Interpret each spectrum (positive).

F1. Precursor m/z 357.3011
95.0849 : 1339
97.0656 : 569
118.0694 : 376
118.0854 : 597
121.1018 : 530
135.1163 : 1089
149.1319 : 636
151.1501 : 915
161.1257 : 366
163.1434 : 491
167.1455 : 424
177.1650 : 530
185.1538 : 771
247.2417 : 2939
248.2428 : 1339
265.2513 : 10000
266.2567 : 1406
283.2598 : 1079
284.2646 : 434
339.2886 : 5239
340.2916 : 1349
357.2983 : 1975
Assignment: Level 3: C21H40O4 | [M+H]+ | MG 18:1 or isomer. (monoacylglycerol). Retention 7.4 min.
Peak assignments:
357.2983: precursor
339.2886: C21H39O3+ loss of H2O
265.2513: C18H33O+ loss of C3H8O3
247.2417: C18H31+
177.1650: C13H21+
151.1501: C11H19+
149.1319: C11H17+
135.1163: C10H15+
121.1018: C9H13+
97.0656: C6H9O+
95.0849: C7H11+

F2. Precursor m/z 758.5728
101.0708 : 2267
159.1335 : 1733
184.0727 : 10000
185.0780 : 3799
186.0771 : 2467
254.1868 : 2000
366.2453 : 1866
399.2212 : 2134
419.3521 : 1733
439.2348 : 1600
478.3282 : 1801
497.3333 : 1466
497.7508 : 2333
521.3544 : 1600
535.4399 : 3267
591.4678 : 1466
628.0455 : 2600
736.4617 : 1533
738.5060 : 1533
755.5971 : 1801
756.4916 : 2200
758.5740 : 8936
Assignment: phosphatidylcholine; PC 34:2; C42H80NO8P; [M+H]+. Retention 8.1 min.
Peak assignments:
758.5740: precursor
535.4399: C33H59O5+
521.3544: C27H54O7P+
478.3282: C24H49NO6P+
419.3521: C27H47O3+
254.1868: C11H29NO3P+
184.0727: C5H15NO4P+

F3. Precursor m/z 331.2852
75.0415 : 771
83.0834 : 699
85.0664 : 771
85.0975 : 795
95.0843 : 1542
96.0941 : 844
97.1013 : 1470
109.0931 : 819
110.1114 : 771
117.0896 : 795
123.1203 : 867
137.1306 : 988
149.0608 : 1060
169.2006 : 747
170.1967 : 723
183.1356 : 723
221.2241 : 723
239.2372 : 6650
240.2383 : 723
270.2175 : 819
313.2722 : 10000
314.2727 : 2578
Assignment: Likely formula C19H38O4 ([M+H]+, ion C19H39O4+). (p = 0.80). Retention 7.2 min.
Peak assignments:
313.2722: C19H37O3+ loss of H2O
239.2372: C16H31O+ loss of C3H8O3
221.2241: C16H29+
117.0896: C6H13O2+
97.1013: C7H13+
95.0843: C7H11+
85.0664: C5H9O+

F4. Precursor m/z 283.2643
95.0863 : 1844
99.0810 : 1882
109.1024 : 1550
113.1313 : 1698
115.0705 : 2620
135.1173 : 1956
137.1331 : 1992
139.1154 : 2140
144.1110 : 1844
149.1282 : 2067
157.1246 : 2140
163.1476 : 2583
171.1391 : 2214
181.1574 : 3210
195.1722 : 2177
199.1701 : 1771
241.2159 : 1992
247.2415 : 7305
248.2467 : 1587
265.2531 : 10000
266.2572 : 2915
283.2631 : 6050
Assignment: Composition C18H35O2+; not identified further. (p = 0.98). Retention 7.7 min.
Peak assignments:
283.2631: precursor
265.2531: C18H33O+ loss of H2O
247.2415: C18H31+ loss of 2 H2O
241.2159: C15H29O2+ loss of C3H6
199.1701: C12H23O2+ loss of C6H12
195.1722: C13H23O+ loss of C5H12O
181.1574: C12H21O+
171.1391: C10H19O2+
137.1331: C10H17+
135.1173: C10H15+
113.1313: C8H17+
109.1024: C8H13+
99.0810: C6H11O+
95.0863: C7H11+

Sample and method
Species: Homo sapiens
Mass spectrometer: maXis
Study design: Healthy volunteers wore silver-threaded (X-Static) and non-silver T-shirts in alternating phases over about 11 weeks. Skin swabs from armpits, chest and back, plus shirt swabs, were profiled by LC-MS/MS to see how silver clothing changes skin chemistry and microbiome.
Run details: method: reverse phase C18, positive ESI, Maxis Impact II; clinical group: healthy; material: skin swab, upper back; time: Week 11
Project: Lululemon clothes study
Repository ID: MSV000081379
